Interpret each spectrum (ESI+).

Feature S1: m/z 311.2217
strong (>30%): 67.0544 [C5H7+] 81.0700 [C6H9+] 95.0856 [C7H11+] 97.1013 [C7H13+] 99.0806 [C6H11O+] 107.0856 [C8H11+] 125.0962 [C8H13O+] 145.1013 [C11H13+] 149.0962 [C10H13O+] 189.1120 [C9H17O4+] 231.9855 275.2015 [C18H27O2+ (2 H2O lost)] 293.1884 293.2117 [C18H29O3+ (H2O lost)]
Annotation: Ion formula C18H31O4+; adduct and structure open. Likely class: Fatty Acyls. Elutes at 312 s.

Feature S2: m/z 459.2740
strong (>30%): 327.1954 [C21H27O3+] 423.2527 [C27H35O4+ (2 H2O lost)] 441.2628 [C27H37O5+ (H2O lost)] 459.2741 [C27H39O6+ (precursor)]
medium (5-30%): 123.0829 191.1068 [C12H15O2+] 233.1536 [C15H21O2+] 309.1848 [C21H25O2+] 345.2055 [C21H29O4+] 355.1903 [C22H27O4+] 381.2424 [C25H33O3+ (C2H6O3 lost)] 405.2416 [C27H33O3+ (3 H2O lost)] 424.2561 442.2664
Annotation: Ion formula C27H39O6+; adduct and structure open. Likely class: Steroids and steroid derivatives. Elutes at 311 s.

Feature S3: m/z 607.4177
strong (>30%): 100.1121 [C6H14N+] 114.0550 [C5H8NO2+] 157.0972 [C7H13N2O2+] 183.1492 [C10H19N2O+] 242.1863 [C12H24N3O2+] 270.1813 [C13H24N3O3+] 338.2437 [C18H32N3O3+] 480.3180 [C24H42N5O5+] 607.4181 [C31H55N6O6+ (precursor)]
medium (5-30%): 58.0654 [C3H8N+] 103.0866 [C4H11N2O+] 213.1597 [C11H21N2O2+] 367.2334 [C18H31N4O4+] 452.3229 [C23H42N5O4+]
Annotation: Ion C31H55N6O6+, likely [M+H]+ of C31H54N6O6; structure open. Elutes at 314 s.

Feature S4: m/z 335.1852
strong (>30%): 121.1012 [C9H13+] 123.0440 [C7H7O2+] 163.1116 [C11H15O+] 195.1379 [C12H19O2+] 267.1379 [C18H19O2+ (CH8O3 lost)] 285.1484 [C18H21O3+ (CH6O2 lost)] 317.1748 [C19H25O4+ (H2O lost)] 335.1850 [C19H27O5+ (precursor)]
medium (5-30%): 145.1012 [C11H13+] 161.0961 [C11H13O+] 225.1273 [C16H17O+] 239.1430 [C17H19O+ (C2H8O4 lost)] 299.1644 [C19H23O3+ (2 H2O lost)] 303.1590 [C18H23O4+ (CH4O lost)]
Annotation: Ion formula C19H27O5+; adduct and structure open. Elutes at 310 s.

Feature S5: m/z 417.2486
strong (>30%): 58.0654 [C3H8N+] 134.0965 [C9H12N+] 143.0816 [C6H11N2O2+]
medium (5-30%): 102.0550 [C4H8NO2+] 115.0866 [C5H11N2O+] 120.0656 [C4H10NO3+] 135.1000 171.1492 [C9H19N2O+] 188.0554 219.1130 [C12H15N2O2+] 238.1548 [C12H20N3O2+] 304.1656 [C16H22N3O3+] 329.1861 [C19H25N2O3+ (C3H8N2O lost)] 376.2095
Annotation: Ion C22H33N4O4+, likely [M+H]+ of C22H32N4O4; structure open. Likely class: Carboxylic acids and derivatives. Elutes at 311 s.
Structure candidates for C22H32N4O4 [M+H]+, most likely first: CC(C)CC1N=C(O)C(C)N(C)C(=O)CN=C(O)C(Cc2ccccc2)N(C)C1=O: 0.14; CC(C)CC1NC(=O)C(Cc2ccccc2)N(C)C(=O)CNC(=O)C(C)N(C)C1=O (in silico): 0.03; other: 0.83

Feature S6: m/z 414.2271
strong (>30%): 58.0654 [C3H8N+] 105.0699 [C8H9+] 161.1325 [C12H17+] 162.0549 [C9H8NO2+] 164.0706 [C9H10NO2+] 190.0863 [C11H12NO2+] 208.0969 [C11H14NO3+] 282.1852 [C19H24NO+] 324.1957 [C21H26NO2+ (C3H6O3 lost)] 352.1905 [C22H26NO3+ (C2H6O2 lost)]
medium (5-30%): 121.0648 [C8H9O+] 296.2008 [C20H26NO+] 312.1706 414.2280 [C24H32NO5+ (precursor)]
Annotation: Ion formula C24H32NO5+; adduct and structure open. Elutes at 311 s.

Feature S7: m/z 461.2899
strong (>30%): 85.0648 [C5H9O+] 113.0597 [C6H9O2+] 407.2577 [C27H35O3+ (3 H2O lost)] 425.2682 [C27H37O4+ (2 H2O lost)] 443.2787 [C27H39O5+ (H2O lost)] 461.2908 [C27H41O6+ (precursor)]
medium (5-30%): 283.1696 [C19H23O2+] 311.2004 [C21H27O2+] 329.2112 [C21H29O3+] 367.2265 [C24H31O3+ (C3H10O3 lost)] 385.2374 [C24H33O4+ (C3H8O2 lost)] 389.2473 [C27H33O2+ (H8O4 lost)] 426.2716 444.2823
Annotation: Ion formula C27H41O6+; adduct and structure open. Elutes at 309 s.

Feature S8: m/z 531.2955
strong (>30%): 85.0648 [C5H9O+] 113.0597 [C6H9O2+] 267.1743 [C19H23O+] 297.2211 [C21H29O+] 409.2736 [C27H37O3+] 513.2850 [C30H41O7+ (H2O lost)] 531.2949 [C30H43O8+ (precursor)]
medium (5-30%): 95.0491 [C6H7O+] 109.0648 [C7H9O+] 121.0648 [C8H9O+] 123.0805 [C8H11O+] 351.2317 [C24H31O2+] 391.2631 [C27H35O2+] 455.2427 [C27H35O6+ (C3H8O2 lost)]
Annotation: Ion formula C30H43O8+; adduct and structure open. Elutes at 307 s.

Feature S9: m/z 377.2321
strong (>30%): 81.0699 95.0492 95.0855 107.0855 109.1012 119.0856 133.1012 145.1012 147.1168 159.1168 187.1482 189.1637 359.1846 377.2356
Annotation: No annotation. Elutes at 315 s.

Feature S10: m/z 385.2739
strong (>30%): 161.1325 [C12H17+] 339.2682 [C24H35O+ (CH2O2 lost)] 367.2631 [C25H35O2+ (H2O lost)] 385.2735 [C25H37O3+ (precursor)]
medium (5-30%): 81.0699 [C6H9+] 95.0856 [C7H11+] 107.0856 [C8H11+] 121.1013 [C9H13+] 135.1170 [C10H15+] 147.1169 [C11H15+] 189.1276 237.0758 321.2576 [C24H33+ (CH2O2 + H2O lost)] 368.2663
Annotation: Level 3: related to the [M+H-H2O]+ ion of Methyl Deoxycholate, COC(=O)CCC(C)C1CCC2C3CCC4CC(O)CCC4(C)C3CC(O)C12C, with -H4 (-4.0313 Da). Ion formula C25H37O3+. The formula is firmer than the structure. Elutes at 313 s.

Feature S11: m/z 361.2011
strong (>30%): 109.1012 [C8H13+] 123.0441 [C7H7O2+] 145.1012 [C11H13+] 147.1169 [C11H15+] 187.1481 [C14H19+] 221.1173 [C13H17O3+] 221.1530 [C14H21O2+] 297.1853 [C20H25O2+ (CH2O2 + H2O lost)] 315.1953 [C20H27O3+ (CH2O2 lost)] 325.1797 [C21H25O3+ (2 H2O lost)] 343.1901 [C21H27O4+ (H2O lost)] 361.1997 [C21H29O5+ (precursor)]
medium (5-30%): 119.0856 [C9H11+] 189.1638 [C14H21+]
Annotation: Ion formula C21H29O5+; adduct and structure open. Likely class: Prenol lipids. Elutes at 315 s.

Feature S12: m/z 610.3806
strong (>30%): 100.1121 [C6H14N+] 194.1176 [C11H16NO2+] 455.2863 [C22H39N4O6+] 465.2705 [C23H37N4O6+] 610.3799 [C30H52N5O8+ (precursor)]
medium (5-30%): 70.0652 [C4H8N+] 141.0659 [C6H9N2O2+] 212.1282 [C11H18NO3+] 255.1340 [C12H19N2O4+] 352.1864 [C17H26N3O5+] 368.2544 [C19H34N3O4+] 483.2807 [C23H39N4O7+] 582.3858 [C29H52N5O7+ (CO lost)] 592.3708 [C30H50N5O7+ (H2O lost)]
Annotation: Ion C30H52N5O8+, likely [M+H]+ of C30H51N5O8; structure open. Likely class: Peptidomimetics. Elutes at 317 s.

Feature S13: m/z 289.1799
strong (>30%): 106.0863 253.1587 [C18H21O+ (2 H2O lost)] 271.1693 [C18H23O2+ (H2O lost)] 289.1798 [C18H25O3+ (precursor)]
medium (5-30%): 57.0702 [C4H9+] 71.0856 [C5H11+] 85.1012 [C6H13+] 88.0757 95.0491 [C6H7O+] 123.0440 [C7H7O2+] 141.0546 [C7H9O3+] 147.1168 [C11H15+] 149.1325 [C11H17+] 235.1483 [C18H19+ (3 H2O lost)]
Annotation: Ion C18H25O3+, likely [M+H]+ of C18H24O3; structure open. Elutes at 315 s.
Structure candidates for C18H24O3 [M+H]+, most likely first: CC12CCC3C4CC(O)C(=O)C=C4CCC3C1CCC2=O: 0.08; CC12CCC3C(CCC4=CC(=O)CC(O)C43)C1CCC2=O: 0.06; CC12CCC3C(CCC4=CC(=O)C5OC5C43)C1CCC2O: 0.04; other: 0.82

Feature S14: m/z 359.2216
strong (>30%): 145.1012 [C11H13+] 187.1482 [C14H19+] 189.1639 [C14H21+] 359.2220 [C22H31O4+ (precursor)]
medium (5-30%): 109.1012 [C8H13+] 111.0441 [C6H7O2+] 119.0856 [C9H11+] 147.1168 [C11H15+] 201.1638 [C15H21+] 281.1896 [C20H25O+ (C2H6O3 lost)] 299.2003 [C20H27O2+ (C2H4O2 lost)] 309.1847 [C21H25O2+ (CH6O2 lost)] 327.1954 [C21H27O3+ (CH4O lost)] 341.2113 [C22H29O3+ (H2O lost)]
Annotation: Ion formula C22H31O4+; adduct and structure open. Likely class: Prenol lipids. Elutes at 304 s.

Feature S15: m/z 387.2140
strong (>30%): 163.0366 [C7H8NaO3+] 369.2036 [C21H30NaO4+ (H2O lost)] 387.2141 [C21H32NaO5+ (precursor)]
medium (5-30%): 211.1458 247.1671 [C14H24NaO2+] 370.2068
weak (<5%): 95.0856 107.0857 145.1012 164.0399 199.1486 229.1566 [C14H22NaO+] 327.1950 351.1940
Annotation: Ion C21H32NaO5+, likely [M+Na]+ of C21H32O5; structure open. Elutes at 315 s.

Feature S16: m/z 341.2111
strong (>30%): 109.1012 [C8H13+] 151.0390 [C8H7O3+] 341.2111 [C22H29O3+ (precursor)]
medium (5-30%): 81.0699 [C6H9+] 95.0855 [C7H11+] 97.0648 [C6H9O+] 107.0492 [C7H7O+] 107.0856 [C8H11+] 135.0441 [C8H7O2+] 135.1168 [C10H15+] 150.0550 203.1067 [C13H15O2+] 278.0501 323.2002 [C22H27O2+ (H2O lost)]
Annotation: Ion formula C22H29O3+; adduct and structure open. Elutes at 314 s.

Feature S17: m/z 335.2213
strong (>30%): 95.0491 [C6H7O+] 121.1012 [C9H13+] 123.0441 [C7H7O2+] 161.0961 [C11H13O+] 163.1117 [C11H15O+] 195.1379 [C12H19O2+] 238.9715 239.1431 [C17H19O+ (C3H12O3 lost)] 257.1538 [C17H21O2+ (C3H10O2 lost)] 267.1380 285.1485 294.0611 317.1746 335.2215 [C20H31O4+ (precursor)]
Annotation: Ion formula C20H31O4+; adduct and structure open. Elutes at 309 s.

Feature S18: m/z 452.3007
strong (>30%): 100.1121 109.1013 [C8H13+] 249.1852 [C16H25O2+] 389.2323 [C23H33O5+ (C2H9NO lost)] 435.2502
medium (5-30%): 69.0700 [C5H9+] 81.0700 [C6H9+] 95.0856 [C7H11+] 107.0856 [C8H11+] 119.0856 [C9H11+] 133.1012 [C10H13+] 189.1640 [C14H21+] 281.1540 390.2355
Annotation: Ion formula C25H42NO6+; adduct and structure open. Elutes at 307 s.

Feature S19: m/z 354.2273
strong (>30%): 294.2064 [C17H28NO3+ (C2H4O2 lost)]
medium (5-30%): 67.0544 [C5H7+] 81.0699 [C6H9+] 86.0965 [C5H12N+] 95.0856 [C7H11+] 121.1013 [C9H13+] 156.1020 [C8H14NO2+] 168.1019 [C9H14NO2+] 182.1177 [C10H16NO2+] 250.1803 [C15H24NO2+] 266.2116 [C16H28NO2+ (C3H4O3 lost)] 276.1958 [C17H26NO2+ (C2H6O3 lost)] 295.2068 354.2316 [C19H32NO5+ (precursor)]
Annotation: Ion C19H32NO5+, likely [M+H]+ of C19H31NO5; structure open. Elutes at 311 s.

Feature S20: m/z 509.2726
strong (>30%): 509.2717 [C25H42NaO9+ (precursor)]
medium (5-30%): 223.0577 [C9H12NaO5+] 285.1827 [C17H26NaO2+] 325.2137 [C20H30NaO2+] 397.2349 459.2351 491.2603 [C25H40NaO8+ (H2O lost)]
weak (<5%): 197.0422 [C7H10NaO5+] 198.1128 375.2502 [C21H36NaO4+] 398.2382 429.2596 460.2383 492.2630
Annotation: Ion C25H42NaO9+, likely [M+Na]+ of C25H42O9; structure open. Elutes at 316 s.

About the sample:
Source: Alternaria
Mass spectrometer: Q Exactive
Run details: method: C18 reverse phase, positive ESI, Q Exactive; material: fungal culture extract; extract: ethyl acetate; time: 3 weeks
Title: Chemical and Genetic Fungal Diversity
Accession: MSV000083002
